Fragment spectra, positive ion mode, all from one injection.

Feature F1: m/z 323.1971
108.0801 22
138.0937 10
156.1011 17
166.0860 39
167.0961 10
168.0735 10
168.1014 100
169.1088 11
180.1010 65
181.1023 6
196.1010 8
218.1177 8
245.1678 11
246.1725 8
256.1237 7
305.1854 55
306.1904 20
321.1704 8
Ion formula probably C17H27N2O4+. (p = 0.64). RT 3.1 min.
Assigned peaks: 108.0801 = C7H10N+; 156.1011 = C8H14NO2+ loss of C9H13NO2; 166.0860 = C9H12NO2+ loss of C8H15NO2; 168.1014 = C9H14NO2+ loss of C8H13NO2; 180.1010 = C10H14NO2+ loss of C7H13NO2; 218.1177 = C13H16NO2+ loss of C4H11NO2; 305.1854 = C17H25N2O3+ loss of H2O

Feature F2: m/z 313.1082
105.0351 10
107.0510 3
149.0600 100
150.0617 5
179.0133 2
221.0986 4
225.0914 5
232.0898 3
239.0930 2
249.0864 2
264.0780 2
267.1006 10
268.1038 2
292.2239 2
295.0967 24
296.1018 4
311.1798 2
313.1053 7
Likely formula C18H16O5 ([M+H]+, ion C18H17O5+). (p = 0.93). RT 3.1 min.
Assigned peaks: 149.0600 = C9H9O2+ loss of C9H8O3; 225.0914 = C15H13O2+ loss of C3H4O3; 267.1006 = C17H15O3+ loss of CH2O2; 295.0967 = C18H15O4+ loss of H2O; 313.1053 = precursor

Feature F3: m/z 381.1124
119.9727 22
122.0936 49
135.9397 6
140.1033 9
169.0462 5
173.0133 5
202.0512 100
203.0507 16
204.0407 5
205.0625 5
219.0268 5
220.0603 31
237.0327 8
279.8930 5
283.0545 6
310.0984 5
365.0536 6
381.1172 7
Composition C12H26N2NaO6S2+; not identified further. Likely class: Organic sulfuric acids and derivatives. (p = 0.96). RT 0.8 min.
Assigned peaks: 122.0936 = C6H13NNa+; 220.0603 = C6H15NNaO4S+ loss of C6H11NO2S; 237.0327 = C5H14N2NaO3S2+ loss of C7H12O3; 381.1172 = precursor

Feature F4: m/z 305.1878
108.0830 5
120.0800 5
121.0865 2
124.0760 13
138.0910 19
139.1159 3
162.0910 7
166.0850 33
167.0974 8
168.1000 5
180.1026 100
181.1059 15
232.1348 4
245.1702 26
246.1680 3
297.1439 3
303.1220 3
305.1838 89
Composition C17H25N2O3+; not identified further. (p = 0.98). RT 3.1 min.
Assigned peaks: 120.0800 = C8H10N+ loss of C9H15NO3; 124.0760 = C7H10NO+ loss of C10H15NO2; 138.0910 = C8H12NO+ loss of C9H13NO2; 162.0910 = C10H12NO+ loss of C7H13NO2; 166.0850 = C9H12NO2+ loss of C8H13NO; 180.1026 = C10H14NO2+ loss of C7H11NO; 232.1348 = C14H18NO2+ loss of C3H7NO; 305.1838 = precursor

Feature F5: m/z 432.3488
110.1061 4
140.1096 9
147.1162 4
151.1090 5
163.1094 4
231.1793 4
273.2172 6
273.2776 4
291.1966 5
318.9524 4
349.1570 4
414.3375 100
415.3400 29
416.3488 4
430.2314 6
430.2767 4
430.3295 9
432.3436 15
Composition C27H46NO3+; not identified further. (p = 0.99). RT 4.0 min.
Assigned peaks: 291.1966 = C18H27O3+ loss of C9H19N; 414.3375 = C27H44NO2+ loss of H2O; 432.3436 = precursor

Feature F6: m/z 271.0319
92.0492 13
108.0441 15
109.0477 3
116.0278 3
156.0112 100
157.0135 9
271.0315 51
[M+H]+ of sulfamethizole (C9H10N4O2S2); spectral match. Cc1nnc(NS(=O)(=O)c2ccc(N)cc2)s1. RT 2.2 min.
Assigned peaks: 92.0492 = C6H6N+ (piece *c1ccc(N)cc1); 108.0441 = C6H6NO+ loss of C3H5N3OS2; 116.0278 = C3H6N3S+ loss of C6H5NO2S; 156.0112 = C6H6NO2S+ (piece *S(=O)(=O)c1ccc(N)cc1); 271.0315 = precursor

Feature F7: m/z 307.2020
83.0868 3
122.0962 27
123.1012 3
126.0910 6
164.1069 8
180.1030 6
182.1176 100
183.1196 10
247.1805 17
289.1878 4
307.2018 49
Ion formula probably C17H27N2O3+. (p = 0.51). RT 3.7 min.
Assigned peaks: 122.0962 = C8H12N+ loss of C9H15NO3; 126.0910 = C7H12NO+ loss of C10H15NO2; 164.1069 = C10H14NO+ loss of C7H13NO2; 180.1030 = C10H14NO2+ loss of C7H13NO; 182.1176 = C10H16NO2+ loss of C7H11NO; 247.1805 = C15H23N2O+ loss of C2H4O2; 307.2018 = precursor

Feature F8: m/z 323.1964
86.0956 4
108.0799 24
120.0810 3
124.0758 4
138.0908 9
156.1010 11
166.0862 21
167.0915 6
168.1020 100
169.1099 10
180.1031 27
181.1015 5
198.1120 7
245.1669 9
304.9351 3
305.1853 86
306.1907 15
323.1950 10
Ion formula probably C17H27N2O4+. (p = 0.64). RT 3.1 min.
Assigned peaks: 108.0799 = C7H10N+; 124.0758 = C7H10NO+ loss of C10H17NO3; 138.0908 = C8H12NO+ loss of C9H15NO3; 156.1010 = C8H14NO2+ loss of C9H13NO2; 166.0862 = C9H12NO2+ loss of C8H15NO2; 168.1020 = C9H14NO2+ loss of C8H13NO2; 180.1031 = C10H14NO2+ loss of C7H13NO2; 181.1015 = C14H13+ loss of C3H14N2O4; 198.1120 = C10H16NO3+ loss of C7H11NO; 245.1669 = C15H21N2O+ loss of C2H6O3; 305.1853 = C17H25N2O3+ loss of H2O; 323.1950 = precursor

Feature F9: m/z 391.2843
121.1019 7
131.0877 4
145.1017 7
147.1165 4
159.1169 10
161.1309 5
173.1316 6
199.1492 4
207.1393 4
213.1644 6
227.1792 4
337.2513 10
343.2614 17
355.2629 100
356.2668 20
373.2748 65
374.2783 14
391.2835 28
Composition C24H39O4+; not identified further. Likely class: Steroids and steroid derivatives. (p = 1.00). RT 3.8 min.
Assigned peaks: 121.1019 = C9H13+; 145.1017 = C11H13+; 147.1165 = C11H15+; 159.1169 = C12H15+; 173.1316 = C13H17+; 213.1644 = C16H21+ loss of C8H18O4; 337.2513 = C24H33O+ loss of 3 H2O; 343.2614 = C23H35O2+ loss of CH4O2; 355.2629 = C24H35O2+ loss of 2 H2O; 373.2748 = C24H37O3+ loss of H2O; 391.2835 = precursor

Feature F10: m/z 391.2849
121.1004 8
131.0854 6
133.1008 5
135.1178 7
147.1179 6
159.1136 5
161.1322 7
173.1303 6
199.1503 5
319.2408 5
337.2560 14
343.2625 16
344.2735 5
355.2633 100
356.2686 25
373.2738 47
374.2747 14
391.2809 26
Composition C24H39O4+; not identified further. Likely class: Steroids and steroid derivatives. (p = 1.00). RT 3.7 min.
Assigned peaks: 121.1004 = C9H13+; 131.0854 = C10H11+; 133.1008 = C10H13+; 135.1178 = C10H15+; 147.1179 = C11H15+; 161.1322 = C12H17+; 319.2408 = C24H31+ loss of H8O4; 343.2625 = C23H35O2+ loss of CH4O2; 355.2633 = C24H35O2+ loss of 2 H2O; 373.2738 = C24H37O3+ loss of H2O; 391.2809 = precursor

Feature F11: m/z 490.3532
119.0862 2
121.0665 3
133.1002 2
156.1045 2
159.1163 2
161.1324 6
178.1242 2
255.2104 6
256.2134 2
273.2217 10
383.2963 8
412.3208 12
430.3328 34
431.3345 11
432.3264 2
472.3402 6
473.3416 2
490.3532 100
Likely formula C29H47NO5 ([M+H]+, ion C29H48NO5+). Likely class: Steroids and steroid derivatives. (p = 0.93). RT 4.0 min.
Assigned peaks: 119.0862 = C9H11+; 133.1002 = C10H13+; 159.1163 = C12H15+; 161.1324 = C12H17+; 178.1242 = C11H16NO+; 255.2104 = C19H27+; 273.2217 = C19H29O+; 383.2963 = C26H39O2+ loss of C3H9NO3; 412.3208 = C27H42NO2+ loss of C2H6O3; 430.3328 = C27H44NO3+ loss of C2H4O2; 472.3402 = C29H46NO4+ loss of H2O; 490.3532 = precursor
Possible structures for C29H47NO5 [M+H]+ (probability): 0.15 CC(=O)OC1CC(CO)CNC12OC1CC3C4CCC5CC(O)CCC5(C)C4CCC3(C)C1C2C (in silico); 0.03 CC(=O)OC1CCC2(C)C(CCC3C2CCC2(C)C3CC3OC4(NCC(CO)CC4O)C(C)C32)C1 (in silico); 0.82 something else

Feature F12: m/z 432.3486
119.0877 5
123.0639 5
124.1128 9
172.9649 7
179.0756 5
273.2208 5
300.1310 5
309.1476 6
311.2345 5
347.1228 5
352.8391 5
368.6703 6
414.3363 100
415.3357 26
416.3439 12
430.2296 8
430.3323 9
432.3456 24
Composition C27H46NO3+; not identified further. (p = 0.99). RT 3.9 min.
Assigned peaks: 124.1128 = C8H14N+; 273.2208 = C19H29O+ loss of C8H17NO2; 414.3363 = C27H44NO2+ loss of H2O; 432.3456 = precursor

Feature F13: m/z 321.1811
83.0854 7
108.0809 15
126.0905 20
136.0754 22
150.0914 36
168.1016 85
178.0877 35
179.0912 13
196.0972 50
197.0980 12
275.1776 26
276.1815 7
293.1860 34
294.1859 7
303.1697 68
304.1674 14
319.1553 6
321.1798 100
Composition C17H25N2O4+; not identified further. (p = 1.00). RT 3.3 min.
Assigned peaks: 83.0854 = C6H11+; 108.0809 = C7H10N+; 126.0905 = C7H12NO+ loss of C10H13NO3; 136.0754 = C8H10NO+ loss of C9H15NO3; 150.0914 = C9H12NO+ loss of C8H13NO3; 168.1016 = C9H14NO2+ loss of C8H11NO2; 178.0877 = C10H12NO2+ loss of C7H13NO2; 196.0972 = C10H14NO3+ loss of C7H11NO; 275.1776 = C16H23N2O2+ loss of CH2O2; 293.1860 = C16H25N2O3+ loss of CO; 303.1697 = C17H23N2O3+ loss of H2O; 321.1798 = precursor

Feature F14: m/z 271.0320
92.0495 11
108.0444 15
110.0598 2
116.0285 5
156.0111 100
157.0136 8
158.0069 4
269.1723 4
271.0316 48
[M+H]+ of sulfamethizole (C9H10N4O2S2); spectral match. n1nc(C)sc1NS(=O)(=O)c1ccc(N)cc1. Belongs to Benzenoids / Benzene and substituted derivatives. RT 2.2 min.
Assigned peaks: 92.0495 = C6H6N+ (piece *c1ccc(N)cc1); 108.0444 = C6H6NO+ loss of C3H5N3OS2; 116.0285 = C3H6N3S+ loss of C6H5NO2S; 156.0111 = C6H6NO2S+ (piece *S(=O)(=O)c1ccc(N)cc1); 271.0316 = precursor

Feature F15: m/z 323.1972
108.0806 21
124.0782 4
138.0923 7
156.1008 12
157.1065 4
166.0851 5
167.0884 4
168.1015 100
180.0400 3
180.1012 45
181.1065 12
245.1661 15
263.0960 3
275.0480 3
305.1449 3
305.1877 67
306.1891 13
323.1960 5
Ion formula probably C17H27N2O4+. (p = 0.64). RT 3.1 min.
Assigned peaks: 108.0806 = C7H10N+; 138.0923 = C8H12NO+ loss of C9H15NO3; 156.1008 = C8H14NO2+ loss of C9H13NO2; 166.0851 = C9H12NO2+ loss of C8H15NO2; 168.1015 = C9H14NO2+ loss of C8H13NO2; 180.1012 = C10H14NO2+ loss of C7H13NO2; 245.1661 = C15H21N2O+ loss of C2H6O3; 305.1877 = C17H25N2O3+ loss of H2O; 323.1960 = precursor

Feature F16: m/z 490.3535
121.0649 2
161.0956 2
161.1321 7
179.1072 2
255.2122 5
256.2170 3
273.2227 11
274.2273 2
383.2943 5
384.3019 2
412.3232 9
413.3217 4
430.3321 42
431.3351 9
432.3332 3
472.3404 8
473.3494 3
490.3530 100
Likely formula C29H47NO5 ([M+H]+, ion C29H48NO5+). Likely class: Steroids and steroid derivatives. (p = 0.93). RT 4.1 min.
Assigned peaks: 161.0956 = C11H13O+; 161.1321 = C12H17+; 255.2122 = C19H27+; 273.2227 = C19H29O+; 383.2943 = C26H39O2+ loss of C3H9NO3; 412.3232 = C27H42NO2+ loss of C2H6O3; 430.3321 = C27H44NO3+ loss of C2H4O2; 472.3404 = C29H46NO4+ loss of H2O; 490.3530 = precursor
Possible structures for C29H47NO5 [M+H]+ (probability): 0.15 CC(=O)OC1CC(CO)CNC12OC1CC3C4CCC5CC(O)CCC5(C)C4CCC3(C)C1C2C (in silico); 0.03 CC(=O)OC1CCC2(C)C(CCC3C2CCC2(C)C3CC3OC4(NCC(CO)CC4O)C(C)C32)C1 (in silico); 0.82 something else

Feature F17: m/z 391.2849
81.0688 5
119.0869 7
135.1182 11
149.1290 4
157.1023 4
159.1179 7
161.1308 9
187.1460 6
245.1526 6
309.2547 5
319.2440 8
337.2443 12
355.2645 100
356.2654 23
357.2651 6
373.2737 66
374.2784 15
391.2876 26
Composition C24H39O4+; not identified further. Likely class: Steroids and steroid derivatives. (p = 1.00). RT 4.0 min.
Assigned peaks: 81.0688 = C6H9+; 135.1182 = C10H15+; 157.1023 = C12H13+; 159.1179 = C12H15+; 245.1526 = C16H21O2+ loss of C8H18O2; 319.2440 = C24H31+ loss of H8O4; 355.2645 = C24H35O2+ loss of 2 H2O; 373.2737 = C24H37O3+ loss of H2O; 391.2876 = precursor

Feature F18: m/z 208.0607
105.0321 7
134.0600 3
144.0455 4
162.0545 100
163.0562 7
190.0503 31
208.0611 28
Likely formula C10H9NO4 ([M+H]+, ion C10H10NO4+). (p = 0.97). RT 1.5 min.
Assigned peaks: 144.0455 = C9H6NO+ loss of CH2O2 + H2O; 162.0545 = C9H8NO2+ loss of CH2O2; 190.0503 = C10H8NO3+ loss of H2O; 208.0611 = precursor
Possible structures for C10H9NO4 [M+H]+ (probability): 0.08 2-(6-hydroxy-2-oxo-1,3-dihydroindol-3-yl)acetic acid, O=C(O)CC1C(=O)Nc2cc(O)ccc21; 0.07 2-(7-hydroxy-2-oxo-1,3-dihydroindol-3-yl)acetic acid, O=C(O)CC1C(=O)Nc2c(O)cccc21; 0.05 2-(5-hydroxy-2-oxo-1,3-dihydroindol-3-yl)acetic acid, O=C(O)CC1C(=O)Nc2ccc(O)cc21 (in silico); 0.80 something else

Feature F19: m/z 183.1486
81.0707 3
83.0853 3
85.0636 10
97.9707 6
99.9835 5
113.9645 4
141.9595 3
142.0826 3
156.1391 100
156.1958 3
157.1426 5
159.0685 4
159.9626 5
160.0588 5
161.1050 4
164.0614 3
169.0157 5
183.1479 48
Likely formula C10H18N2O ([M+H]+, ion C10H19N2O+). (p = 0.90). RT 3.0 min.
Assigned peaks: 85.0636 = C5H9O+ loss of C5H10N2; 156.1391 = C9H18NO+ loss of HCN; 183.1479 = precursor
Possible structures for C10H18N2O [M+H]+ (probability): 0.04 2-methyl-2-(oxolan-2-ylmethylamino)butanenitrile, CCC(C)(C#N)NCC1CCCO1; 0.03 2-(oxolan-2-ylmethylamino)pentanenitrile, CCCC(C#N)NCC1CCCO1; 0.03 CN(CC1CCCO1)C(C)(C)C#N; 0.90 something else

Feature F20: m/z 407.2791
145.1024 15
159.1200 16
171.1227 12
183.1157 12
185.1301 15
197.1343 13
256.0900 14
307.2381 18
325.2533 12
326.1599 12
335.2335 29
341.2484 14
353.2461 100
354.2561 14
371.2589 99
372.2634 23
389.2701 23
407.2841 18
Composition C24H39O5+; not identified further. Likely class: Steroids and steroid derivatives. (p = 1.00). RT 3.8 min.
Assigned peaks: 145.1024 = C11H13+; 183.1157 = C14H15+; 325.2533 = C23H33O+ loss of CH6O4; 341.2484 = C23H33O2+ loss of CH6O3; 353.2461 = C24H33O2+ loss of 3 H2O; 371.2589 = C24H35O3+ loss of 2 H2O; 389.2701 = C24H37O4+ loss of H2O; 407.2841 = precursor

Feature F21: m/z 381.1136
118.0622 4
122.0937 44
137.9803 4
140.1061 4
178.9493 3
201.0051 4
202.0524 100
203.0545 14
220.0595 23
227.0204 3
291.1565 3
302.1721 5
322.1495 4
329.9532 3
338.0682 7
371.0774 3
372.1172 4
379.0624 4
Composition C12H26N2NaO6S2+; not identified further. Likely class: Organic sulfuric acids and derivatives. (p = 0.96). RT 0.8 min.
Assigned peaks: 122.0937 = C6H13NNa+; 338.0682 = C10H21NNaO6S2+ loss of C2H5N

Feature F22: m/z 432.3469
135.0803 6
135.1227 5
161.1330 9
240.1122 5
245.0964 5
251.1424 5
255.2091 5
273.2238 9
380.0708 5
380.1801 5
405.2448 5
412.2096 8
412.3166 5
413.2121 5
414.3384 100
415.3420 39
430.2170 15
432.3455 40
Composition C27H46NO3+; not identified further. (p = 0.99). RT 4.0 min.
Assigned peaks: 135.0803 = C9H11O+; 161.1330 = C12H17+; 255.2091 = C19H27+ loss of C8H19NO3; 414.3384 = C27H44NO2+ loss of H2O; 432.3455 = precursor

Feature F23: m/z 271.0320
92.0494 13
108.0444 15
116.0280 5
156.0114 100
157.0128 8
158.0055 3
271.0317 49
C9H10N4O2S2, seen as [M+H]+. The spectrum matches sulfamethizole, Cc1nnc(NS(=O)(=O)c2ccc(N)cc2)s1 (MSI level 2). Isomers are not excluded. RT 2.2 min.
Assigned peaks: 92.0494 = C6H6N+ (piece *c1ccc(N)cc1); 108.0444 = C6H6NO+ loss of C3H5N3OS2; 116.0280 = C3H6N3S+ loss of C6H5NO2S; 156.0114 = C6H6NO2S+ (piece *S(=O)(=O)c1ccc(N)cc1); 271.0317 = precursor

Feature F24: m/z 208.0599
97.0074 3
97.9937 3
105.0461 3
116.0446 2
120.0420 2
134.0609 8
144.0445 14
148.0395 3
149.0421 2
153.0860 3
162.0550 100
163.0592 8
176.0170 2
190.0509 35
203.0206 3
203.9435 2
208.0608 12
Likely formula C10H9NO4 ([M+H]+, ion C10H10NO4+). (p = 0.96). RT 1.6 min.
Assigned peaks: 134.0609 = C8H8NO+ loss of C2H2O3; 144.0445 = C9H6NO+ loss of CH2O2 + H2O; 162.0550 = C9H8NO2+ loss of CH2O2; 190.0509 = C10H8NO3+ loss of H2O; 208.0608 = precursor
Possible structures for C10H9NO4 [M+H]+ (probability): 0.08 2-(6-hydroxy-2-oxo-1,3-dihydroindol-3-yl)acetic acid, O=C(O)CC1C(=O)Nc2cc(O)ccc21; 0.07 2-(7-hydroxy-2-oxo-1,3-dihydroindol-3-yl)acetic acid, O=C(O)CC1C(=O)Nc2c(O)cccc21; 0.05 2-(5-hydroxy-2-oxo-1,3-dihydroindol-3-yl)acetic acid, O=C(O)CC1C(=O)Nc2ccc(O)cc21 (in silico); 0.80 something else

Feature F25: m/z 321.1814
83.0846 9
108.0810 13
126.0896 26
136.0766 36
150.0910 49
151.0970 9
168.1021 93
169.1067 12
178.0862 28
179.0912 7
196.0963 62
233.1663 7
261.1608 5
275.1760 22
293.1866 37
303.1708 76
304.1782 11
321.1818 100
Composition C17H25N2O4+; not identified further. (p = 1.00). RT 3.3 min.
Assigned peaks: 83.0846 = C6H11+; 108.0810 = C7H10N+; 136.0766 = C8H10NO+ loss of C9H15NO3; 150.0910 = C9H12NO+ loss of C8H13NO3; 168.1021 = C9H14NO2+ loss of C8H11NO2; 178.0862 = C10H12NO2+ loss of C7H13NO2; 196.0963 = C10H14NO3+ loss of C7H11NO; 233.1663 = C14H21N2O+ loss of C3H4O3; 261.1608 = C15H21N2O2+ loss of C2H4O2; 275.1760 = C16H23N2O2+ loss of CH2O2; 293.1866 = C16H25N2O3+ loss of CO; 303.1708 = C17H23N2O3+ loss of H2O; 321.1818 = precursor

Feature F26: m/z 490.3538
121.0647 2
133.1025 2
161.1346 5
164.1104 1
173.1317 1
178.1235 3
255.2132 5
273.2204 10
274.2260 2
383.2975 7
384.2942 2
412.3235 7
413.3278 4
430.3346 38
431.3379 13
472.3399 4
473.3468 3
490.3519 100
Likely formula C29H47NO5 ([M+H]+, ion C29H48NO5+). Likely class: Steroids and steroid derivatives. (p = 0.94). RT 4.1 min.
Assigned peaks: 121.0647 = C8H9O+; 133.1025 = C10H13+; 178.1235 = C11H16NO+; 273.2204 = C19H29O+; 383.2975 = C26H39O2+ loss of C3H9NO3; 412.3235 = C27H42NO2+ loss of C2H6O3; 413.3278 = C24H45O5+ loss of C5H3N; 430.3346 = C27H44NO3+ loss of C2H4O2; 472.3399 = C29H46NO4+ loss of H2O; 490.3519 = precursor
Possible structures for C29H47NO5 [M+H]+ (probability): 0.15 CC(=O)OC1CC(CO)CNC12OC1CC3C4CCC5CC(O)CCC5(C)C4CCC3(C)C1C2C (in silico); 0.03 CC(=O)OC1CCC2(C)C(CCC3C2CCC2(C)C3CC3OC4(NCC(CO)CC4O)C(C)C32)C1 (in silico); 0.82 something else

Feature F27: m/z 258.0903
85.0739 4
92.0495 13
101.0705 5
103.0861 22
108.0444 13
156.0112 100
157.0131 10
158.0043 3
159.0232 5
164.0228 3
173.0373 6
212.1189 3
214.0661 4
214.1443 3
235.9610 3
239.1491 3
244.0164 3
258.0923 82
Likely formula C10H15N3O3S ([M+H]+, ion C10H16N3O3S+). Likely class: Benzene and substituted derivatives. (p = 0.95). RT 0.6 min.
Assigned peaks: 92.0495 = C6H6N+ loss of C4H10N2O3S; 101.0705 = C4H9N2O+ loss of C6H7NO2S; 103.0861 = C4H11N2O+ loss of C6H5NO2S; 108.0444 = C6H6NO+ loss of C4H10N2O2S; 156.0112 = C6H6NO2S+ loss of C4H10N2O; 159.0232 = C5H7N2O2S+ loss of C5H9NO; 173.0373 = C6H9N2O2S+ loss of C4H7NO; 258.0923 = precursor

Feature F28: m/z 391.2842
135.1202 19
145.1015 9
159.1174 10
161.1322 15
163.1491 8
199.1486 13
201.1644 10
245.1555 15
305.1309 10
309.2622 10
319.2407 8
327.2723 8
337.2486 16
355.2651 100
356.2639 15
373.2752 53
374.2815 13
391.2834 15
Composition C24H39O4+; not identified further. Likely class: Steroids and steroid derivatives. (p = 1.00). RT 4.0 min.
Assigned peaks: 145.1015 = C11H13+; 159.1174 = C12H15+; 161.1322 = C12H17+; 163.1491 = C12H19+; 199.1486 = C15H19+ loss of C9H20O4; 201.1644 = C15H21+ loss of C9H18O4; 245.1555 = C16H21O2+ loss of C8H18O2; 319.2407 = C24H31+ loss of H8O4; 355.2651 = C24H35O2+ loss of 2 H2O; 373.2752 = C24H37O3+ loss of H2O; 391.2834 = precursor

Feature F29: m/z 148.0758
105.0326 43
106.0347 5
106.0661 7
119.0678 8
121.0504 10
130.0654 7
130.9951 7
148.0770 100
Likely formula C9H9NO ([M+H]+, ion C9H10NO+). (p = 0.93). RT 2.7 min.
Assigned peaks: 105.0326 = C7H5O+ loss of C2H5N; 106.0661 = C7H8N+ loss of C2H2O; 130.0654 = C9H8N+ loss of H2O; 148.0770 = precursor
Possible structures for C9H9NO [M+H]+ (probability): 0.20 2-phenyl-4,5-dihydro-1,3-oxazole, c1ccc(C2=NCCO2)cc1; 0.06 5-phenyl-2,3-dihydro-1,2-oxazole, C1=C(c2ccccc2)ONC1; 0.74 something else

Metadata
Organism: Homo sapiens
MS platform: impact
Preparation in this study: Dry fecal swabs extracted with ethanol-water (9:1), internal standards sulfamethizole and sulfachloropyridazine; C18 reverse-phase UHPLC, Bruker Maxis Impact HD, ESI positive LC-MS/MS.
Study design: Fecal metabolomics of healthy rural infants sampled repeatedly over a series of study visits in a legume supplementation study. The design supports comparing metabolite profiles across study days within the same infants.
Extract: ethanol-water (9:1)
Method: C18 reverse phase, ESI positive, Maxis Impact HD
Clinical group: healthy
Time: day 6
Material: feces
Study: Malawi Legume Study
